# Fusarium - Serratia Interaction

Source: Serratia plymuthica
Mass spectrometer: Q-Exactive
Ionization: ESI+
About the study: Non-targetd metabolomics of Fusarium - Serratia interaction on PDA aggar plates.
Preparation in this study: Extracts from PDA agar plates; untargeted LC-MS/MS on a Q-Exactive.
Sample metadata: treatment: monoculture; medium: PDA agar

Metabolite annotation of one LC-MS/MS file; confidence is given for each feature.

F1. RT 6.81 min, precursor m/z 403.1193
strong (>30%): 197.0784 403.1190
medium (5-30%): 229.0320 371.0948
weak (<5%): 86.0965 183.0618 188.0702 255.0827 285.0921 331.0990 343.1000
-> Unassigned.

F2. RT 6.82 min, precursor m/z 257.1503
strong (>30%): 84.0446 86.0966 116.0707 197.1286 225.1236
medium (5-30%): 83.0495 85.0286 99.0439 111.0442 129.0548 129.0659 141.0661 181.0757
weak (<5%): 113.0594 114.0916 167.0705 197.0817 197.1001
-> Ion C12H21N2O4+, likely [M+H]+ of C12H20N2O4; structure open.
Annotated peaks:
- 83.0495 C5H7O+
- 84.0446 C4H6NO+
- 85.0286 C4H5O2+
- 86.0966 C5H12N+
- 99.0439 C5H7O2+
- 111.0442 C6H7O2+
- 116.0707 C5H10NO2+
- 129.0548 C6H9O3+
- 129.0659 C5H9N2O2+
- 141.0661 C6H9N2O2+
- 197.0817 C10H13O4+ (C2H8N2 lost)
- 197.1286 C10H17N2O2+ (C2H4O2 lost)
- 225.1236 C11H17N2O3+ (CH4O lost)

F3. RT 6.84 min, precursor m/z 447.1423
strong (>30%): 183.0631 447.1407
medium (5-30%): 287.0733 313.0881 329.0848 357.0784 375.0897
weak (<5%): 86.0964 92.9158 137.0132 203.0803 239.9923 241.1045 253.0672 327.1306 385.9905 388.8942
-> Not annotated.

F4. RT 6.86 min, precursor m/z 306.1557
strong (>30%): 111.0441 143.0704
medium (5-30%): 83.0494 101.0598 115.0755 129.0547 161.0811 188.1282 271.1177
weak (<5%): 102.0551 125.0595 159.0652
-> Ion C13H24NO7+, likely [M+NH4]+ of C13H20O7; structure open.
Annotated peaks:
- 83.0494 C5H7O+
- 101.0598 C5H9O2+
- 111.0441 C6H7O2+
- 115.0755 C6H11O2+
- 129.0547 C6H9O3+
- 143.0704 C7H11O3+
- 161.0811 C7H13O4+
- 188.1282 C9H18NO3+
- 271.1177 C13H19O6+ (H2O + NH3 lost)

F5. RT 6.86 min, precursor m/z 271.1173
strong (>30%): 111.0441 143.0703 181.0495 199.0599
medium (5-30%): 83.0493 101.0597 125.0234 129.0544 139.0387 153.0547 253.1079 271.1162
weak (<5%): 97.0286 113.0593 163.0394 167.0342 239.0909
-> Best ion formula, uncertain: C13H19O6+.
Annotated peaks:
- 83.0493 C5H7O+
- 101.0597 C5H9O2+
- 111.0441 C6H7O2+
- 125.0234 C6H5O3+
- 129.0544 C6H9O3+
- 139.0387 C7H7O3+
- 143.0703 C7H11O3+
- 153.0547 C8H9O3+
- 167.0342 C8H7O4+
- 181.0495 C9H9O4+ (C4H10O2 lost)
- 199.0599 C9H11O5+ (C4H8O lost)
- 253.1079 C13H17O5+ (H2O lost)
- 271.1162 precursor

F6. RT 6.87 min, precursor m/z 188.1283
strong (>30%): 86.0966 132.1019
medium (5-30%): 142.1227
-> Ion C9H18NO3+, likely [M+H]+ of C9H17NO3; structure open. Class: Carboxylic acids and derivatives.
Candidates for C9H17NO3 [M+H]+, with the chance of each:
- 22% 4-methyl-2-(propanoylamino)pentanoic acid, CCC(=O)NC(CC(C)C)C(=O)O
- 78% not listed
Annotated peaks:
- 86.0966 C5H12N+
- 132.1019 C6H14NO2+ (C3H4O lost)
- 142.1227 C8H16NO+ (CH2O2 lost)

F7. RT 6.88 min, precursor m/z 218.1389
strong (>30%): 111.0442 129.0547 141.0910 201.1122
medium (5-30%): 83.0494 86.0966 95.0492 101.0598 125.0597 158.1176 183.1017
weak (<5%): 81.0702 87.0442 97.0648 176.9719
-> Ion formula C10H20NO4+; adduct and structure open.
Annotated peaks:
- 83.0494 C5H7O+
- 95.0492 C6H7O+
- 97.0648 C6H9O+
- 101.0598 C5H9O2+
- 111.0442 C6H7O2+
- 125.0597 C7H9O2+ (C3H11NO2 lost)
- 129.0547 C6H9O3+ (C4H11NO lost)
- 141.0910 C8H13O2+ (C2H7NO2 lost)
- 158.1176 C8H16NO2+ (C2H4O2 lost)
- 183.1017 C10H15O3+ (H2O + NH3 lost)
- 201.1122 C10H17O4+ (NH3 lost)

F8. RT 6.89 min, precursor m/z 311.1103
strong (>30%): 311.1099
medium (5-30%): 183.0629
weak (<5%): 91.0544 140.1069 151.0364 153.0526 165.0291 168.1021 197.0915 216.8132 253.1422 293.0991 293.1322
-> Ion C13H20NaO7+, likely [M+Na]+ of C13H20O7; structure open.
Candidates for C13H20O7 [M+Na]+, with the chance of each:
- 10% O=C(O)CCCCCC(=O)OC(=O)CCCCC(=O)O (in silico)
- 90% not listed
Annotated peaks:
- 91.0544 C7H7+
- 151.0364 C6H8NaO3+
- 183.0629 C7H12NaO4+
- 293.0991 C13H18NaO6+ (H2O lost)
- 311.1099 precursor

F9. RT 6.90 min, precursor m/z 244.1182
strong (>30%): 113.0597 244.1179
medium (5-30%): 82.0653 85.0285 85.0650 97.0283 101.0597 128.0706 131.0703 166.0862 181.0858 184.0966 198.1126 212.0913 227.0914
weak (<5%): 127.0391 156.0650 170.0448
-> Ion formula C11H18NO5+; adduct and structure open.
Annotated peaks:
- 82.0653 C5H8N+
- 85.0285 C4H5O2+
- 85.0650 C5H9O+
- 97.0283 C5H5O2+
- 101.0597 C5H9O2+
- 113.0597 C6H9O2+
- 127.0391 C6H7O3+
- 128.0706 C6H10NO2+
- 131.0703 C6H11O3+
- 156.0650 C7H10NO3+ (C4H8O2 lost)
- 166.0862 C9H12NO2+ (C2H6O3 lost)
- 170.0448 C7H8NO4+ (C4H10O lost)
- 181.0858 C10H13O3+ (CH5NO2 lost)
- 184.0966 C9H14NO3+ (C2H4O2 lost)
- 198.1126 C10H16NO3+ (CH2O2 lost)
- 212.0913 C10H14NO4+ (CH4O lost)
- 227.0914 C11H15O5+ (NH3 lost)
- 244.1179 precursor

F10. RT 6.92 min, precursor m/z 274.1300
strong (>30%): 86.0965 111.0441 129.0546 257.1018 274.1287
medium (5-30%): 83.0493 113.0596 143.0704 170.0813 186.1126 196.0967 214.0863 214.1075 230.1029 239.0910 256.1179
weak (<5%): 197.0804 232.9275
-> Ion formula C12H20NO6+; adduct and structure open.
Annotated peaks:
- 83.0493 C5H7O+
- 111.0441 C6H7O2+
- 113.0596 C6H9O2+
- 129.0546 C6H9O3+
- 143.0704 C7H11O3+
- 170.0813 C8H12NO3+
- 186.1126 C9H16NO3+ (C3H4O3 lost)
- 196.0967 C10H14NO3+ (C2H6O3 lost)
- 197.0804 C10H13O4+ (C2H7NO2 lost)
- 214.1075 C10H16NO4+ (C2H4O2 lost)
- 230.1029 C10H16NO5+ (C2H4O lost)
- 239.0910 C12H15O5+ (H2O + NH3 lost)
- 256.1179 C12H18NO5+ (H2O lost)
- 257.1018 C12H17O6+ (NH3 lost)
- 274.1287 precursor

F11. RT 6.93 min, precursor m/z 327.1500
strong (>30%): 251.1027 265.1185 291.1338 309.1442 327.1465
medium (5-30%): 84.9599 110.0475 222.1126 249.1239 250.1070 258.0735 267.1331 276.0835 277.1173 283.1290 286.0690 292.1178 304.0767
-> Not annotated.

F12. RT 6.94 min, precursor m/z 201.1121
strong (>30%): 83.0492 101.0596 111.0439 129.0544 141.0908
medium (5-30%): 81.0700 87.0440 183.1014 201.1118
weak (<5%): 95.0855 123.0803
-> Ion formula C10H17O4+; adduct and structure open. Possibly formed in the source.
Annotated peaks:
- 81.0700 C6H9+
- 83.0492 C5H7O+
- 87.0440 C4H7O2+
- 101.0596 C5H9O2+
- 111.0439 C6H7O2+ (C4H10O2 lost)
- 129.0544 C6H9O3+ (C4H8O lost)
- 141.0908 C8H13O2+ (C2H4O2 lost)
- 183.1014 C10H15O3+ (H2O lost)
- 201.1118 precursor

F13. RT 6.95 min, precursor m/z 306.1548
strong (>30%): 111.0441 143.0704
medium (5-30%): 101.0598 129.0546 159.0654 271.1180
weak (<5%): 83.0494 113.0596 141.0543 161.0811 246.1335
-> Ion formula C13H24NO7+; adduct and structure open.
Annotated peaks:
- 83.0494 C5H7O+
- 101.0598 C5H9O2+
- 111.0441 C6H7O2+
- 129.0546 C6H9O3+
- 141.0543 C7H9O3+
- 143.0704 C7H11O3+
- 159.0654 C7H11O4+
- 271.1180 C13H19O6+ (H2O + NH3 lost)

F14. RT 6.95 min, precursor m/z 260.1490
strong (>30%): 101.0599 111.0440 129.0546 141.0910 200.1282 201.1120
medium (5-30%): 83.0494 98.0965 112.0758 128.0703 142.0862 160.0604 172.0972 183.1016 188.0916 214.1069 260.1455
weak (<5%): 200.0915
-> Best ion formula, uncertain: C12H22NO5+.
Annotated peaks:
- 83.0494 C5H7O+
- 98.0965 C6H12N+
- 101.0599 C5H9O2+
- 111.0440 C6H7O2+
- 112.0758 C6H10NO+
- 128.0703 C6H10NO2+
- 129.0546 C6H9O3+
- 141.0910 C8H13O2+
- 142.0862 C7H12NO2+
- 160.0604 C6H10NO4+
- 172.0972 C8H14NO3+ (C4H8O2 lost)
- 183.1016 C10H15O3+ (C2H7NO2 lost)
- 188.0916 C8H14NO4+ (C4H8O lost)
- 200.0915 C9H14NO4+ (C3H8O lost)
- 200.1282 C10H18NO3+ (C2H4O2 lost)
- 201.1120 C10H17O4+ (C2H5NO lost)
- 214.1069 C10H16NO4+ (C2H6O lost)

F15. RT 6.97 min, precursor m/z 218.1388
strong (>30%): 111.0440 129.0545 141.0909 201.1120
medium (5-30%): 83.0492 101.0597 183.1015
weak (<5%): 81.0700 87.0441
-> Ion formula C10H20NO4+; adduct and structure open.
Annotated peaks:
- 83.0492 C5H7O+
- 101.0597 C5H9O2+
- 111.0440 C6H7O2+
- 129.0545 C6H9O3+ (C4H11NO lost)
- 141.0909 C8H13O2+ (C2H7NO2 lost)
- 183.1015 C10H15O3+ (H2O + NH3 lost)
- 201.1120 C10H17O4+ (NH3 lost)

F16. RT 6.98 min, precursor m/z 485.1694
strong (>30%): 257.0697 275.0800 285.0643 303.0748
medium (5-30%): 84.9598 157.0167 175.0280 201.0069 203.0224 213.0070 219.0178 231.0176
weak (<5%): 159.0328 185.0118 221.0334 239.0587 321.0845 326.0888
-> Not annotated.

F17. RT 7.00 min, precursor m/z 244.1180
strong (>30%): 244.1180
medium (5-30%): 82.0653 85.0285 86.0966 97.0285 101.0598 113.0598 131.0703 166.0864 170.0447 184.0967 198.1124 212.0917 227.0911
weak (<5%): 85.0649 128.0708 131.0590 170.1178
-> Ion formula C11H18NO5+; adduct and structure open.
Annotated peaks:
- 82.0653 C5H8N+
- 85.0285 C4H5O2+
- 85.0649 C5H9O+
- 86.0966 C5H12N+
- 97.0285 C5H5O2+
- 101.0598 C5H9O2+
- 113.0598 C6H9O2+
- 128.0708 C6H10NO2+
- 131.0703 C6H11O3+
- 166.0864 C9H12NO2+ (C2H6O3 lost)
- 170.0447 C7H8NO4+ (C4H10O lost)
- 170.1178 C9H16NO2+ (C2H2O3 lost)
- 184.0967 C9H14NO3+ (C2H4O2 lost)
- 198.1124 C10H16NO3+ (CH2O2 lost)
- 212.0917 C10H14NO4+ (CH4O lost)
- 227.0911 C11H15O5+ (NH3 lost)
- 244.1180 precursor

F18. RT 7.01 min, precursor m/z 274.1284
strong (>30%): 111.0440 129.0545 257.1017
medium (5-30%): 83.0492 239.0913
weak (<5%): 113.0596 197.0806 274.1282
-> Ion formula C12H20NO6+; adduct and structure open.
Annotated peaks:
- 83.0492 C5H7O+
- 111.0440 C6H7O2+
- 129.0545 C6H9O3+
- 239.0913 C12H15O5+ (H2O + NH3 lost)
- 257.1017 C12H17O6+ (NH3 lost)
- 274.1282 precursor

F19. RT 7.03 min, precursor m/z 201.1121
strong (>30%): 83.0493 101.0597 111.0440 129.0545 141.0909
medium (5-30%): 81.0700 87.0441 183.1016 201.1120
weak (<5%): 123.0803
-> Ion formula C10H17O4+; adduct and structure open. Possibly formed in the source.
Annotated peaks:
- 81.0700 C6H9+
- 83.0493 C5H7O+
- 87.0441 C4H7O2+
- 101.0597 C5H9O2+
- 111.0440 C6H7O2+ (C4H10O2 lost)
- 129.0545 C6H9O3+ (C4H8O lost)
- 141.0909 C8H13O2+ (C2H4O2 lost)
- 183.1016 C10H15O3+ (H2O lost)
- 201.1120 precursor

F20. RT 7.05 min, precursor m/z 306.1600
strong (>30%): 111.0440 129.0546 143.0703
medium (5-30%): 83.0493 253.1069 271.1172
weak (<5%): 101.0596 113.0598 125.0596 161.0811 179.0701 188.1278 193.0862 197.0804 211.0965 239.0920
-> No annotation.

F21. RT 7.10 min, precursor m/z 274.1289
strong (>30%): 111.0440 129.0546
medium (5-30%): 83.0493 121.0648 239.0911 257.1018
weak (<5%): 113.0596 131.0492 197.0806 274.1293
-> Ion formula C12H20NO6+; adduct and structure open.
Annotated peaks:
- 83.0493 C5H7O+
- 111.0440 C6H7O2+
- 121.0648 C8H9O+
- 129.0546 C6H9O3+
- 239.0911 C12H15O5+ (H2O + NH3 lost)
- 257.1018 C12H17O6+ (NH3 lost)
- 274.1293 precursor

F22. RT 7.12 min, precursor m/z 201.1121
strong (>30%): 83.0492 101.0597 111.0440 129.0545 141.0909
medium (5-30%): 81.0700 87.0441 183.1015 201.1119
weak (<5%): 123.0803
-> Ion formula C10H17O4+; adduct and structure open.
Annotated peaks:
- 81.0700 C6H9+
- 83.0492 C5H7O+
- 87.0441 C4H7O2+
- 101.0597 C5H9O2+
- 111.0440 C6H7O2+ (C4H10O2 lost)
- 129.0545 C6H9O3+ (C4H8O lost)
- 141.0909 C8H13O2+ (C2H4O2 lost)
- 183.1015 C10H15O3+ (H2O lost)
- 201.1119 precursor

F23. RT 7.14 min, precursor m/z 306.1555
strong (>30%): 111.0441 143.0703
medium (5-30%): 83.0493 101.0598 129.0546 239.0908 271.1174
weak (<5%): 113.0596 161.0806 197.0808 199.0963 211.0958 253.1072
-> Ion C13H24NO7+, likely [M+NH4]+ of C13H20O7; structure open.
Annotated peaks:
- 83.0493 C5H7O+
- 101.0598 C5H9O2+
- 111.0441 C6H7O2+
- 129.0546 C6H9O3+
- 143.0703 C7H11O3+
- 239.0908 C12H15O5+ (CH9NO2 lost)
- 253.1072 C13H17O5+ (2 H2O + NH3 lost)
- 271.1174 C13H19O6+ (H2O + NH3 lost)

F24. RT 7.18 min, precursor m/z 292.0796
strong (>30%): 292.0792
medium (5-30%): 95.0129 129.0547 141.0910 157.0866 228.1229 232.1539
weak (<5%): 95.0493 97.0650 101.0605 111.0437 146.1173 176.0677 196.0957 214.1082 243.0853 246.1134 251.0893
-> Ion formula C12H15NNaO6+; adduct and structure open. This ion alone may not settle the call.
Annotated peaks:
- 95.0129 C5H3O2+
- 95.0493 C6H7O+
- 97.0650 C6H9O+
- 101.0605 C5H9O2+
- 111.0437 C6H7O2+
- 129.0547 C6H9O3+
- 141.0910 C8H13O2+
- 157.0866 C8H13O3+
- 176.0677 C8H11NNaO2+
- 243.0853 C11H15O6+ (CNNa lost)
- 292.0792 precursor

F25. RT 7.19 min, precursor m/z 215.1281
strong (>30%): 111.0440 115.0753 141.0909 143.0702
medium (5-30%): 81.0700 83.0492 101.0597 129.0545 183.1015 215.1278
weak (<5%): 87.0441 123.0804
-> Ion formula C11H19O4+; adduct and structure open.
Annotated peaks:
- 81.0700 C6H9+
- 83.0492 C5H7O+
- 101.0597 C5H9O2+
- 111.0440 C6H7O2+
- 115.0753 C6H11O2+
- 129.0545 C6H9O3+ (C5H10O lost)
- 141.0909 C8H13O2+ (C3H6O2 lost)
- 143.0702 C7H11O3+ (C4H8O lost)
- 183.1015 C10H15O3+ (CH4O lost)
- 215.1278 precursor

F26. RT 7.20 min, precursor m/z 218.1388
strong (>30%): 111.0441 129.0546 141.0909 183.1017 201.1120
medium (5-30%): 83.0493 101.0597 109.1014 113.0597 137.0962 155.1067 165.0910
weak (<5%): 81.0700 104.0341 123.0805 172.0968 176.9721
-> Ion formula C10H20NO4+; adduct and structure open.
Annotated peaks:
- 83.0493 C5H7O+
- 101.0597 C5H9O2+
- 109.1014 C8H13+
- 111.0441 C6H7O2+
- 113.0597 C6H9O2+
- 129.0546 C6H9O3+ (C4H11NO lost)
- 137.0962 C9H13O+ (CH7NO3 lost)
- 141.0909 C8H13O2+ (C2H7NO2 lost)
- 155.1067 C9H15O2+ (CH5NO2 lost)
- 165.0910 C10H13O2+ (2 H2O + NH3 lost)
- 172.0968 C8H14NO3+ (C2H6O lost)
- 183.1017 C10H15O3+ (H2O + NH3 lost)
- 201.1120 C10H17O4+ (NH3 lost)

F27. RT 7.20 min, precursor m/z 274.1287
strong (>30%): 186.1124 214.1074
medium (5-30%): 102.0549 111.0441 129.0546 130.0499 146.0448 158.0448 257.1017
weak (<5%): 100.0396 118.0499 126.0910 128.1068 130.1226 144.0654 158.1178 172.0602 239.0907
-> Ion formula C12H20NO6+; adduct and structure open. Class: Carboxylic acids and derivatives.
Annotated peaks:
- 102.0549 C4H8NO2+
- 111.0441 C6H7O2+
- 129.0546 C6H9O3+
- 130.0499 C5H8NO3+
- 146.0448 C5H8NO4+
- 158.0448 C6H8NO4+
- 158.1178 C8H16NO2+
- 186.1124 C9H16NO3+ (C3H4O3 lost)
- 214.1074 C10H16NO4+ (C2H4O2 lost)
- 257.1017 C12H17O6+ (NH3 lost)

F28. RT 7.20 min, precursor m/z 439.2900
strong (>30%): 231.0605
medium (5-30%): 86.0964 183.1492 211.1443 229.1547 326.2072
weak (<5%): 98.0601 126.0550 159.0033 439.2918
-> No confident match or formula.

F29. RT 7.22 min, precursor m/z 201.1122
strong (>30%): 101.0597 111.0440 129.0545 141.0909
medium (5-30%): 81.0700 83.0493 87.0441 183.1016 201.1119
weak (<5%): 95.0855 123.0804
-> Ion formula C10H17O4+; adduct and structure open.
Annotated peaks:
- 81.0700 C6H9+
- 83.0493 C5H7O+
- 87.0441 C4H7O2+
- 101.0597 C5H9O2+
- 111.0440 C6H7O2+ (C4H10O2 lost)
- 129.0545 C6H9O3+ (C4H8O lost)
- 141.0909 C8H13O2+ (C2H4O2 lost)
- 183.1016 C10H15O3+ (H2O lost)
- 201.1119 precursor
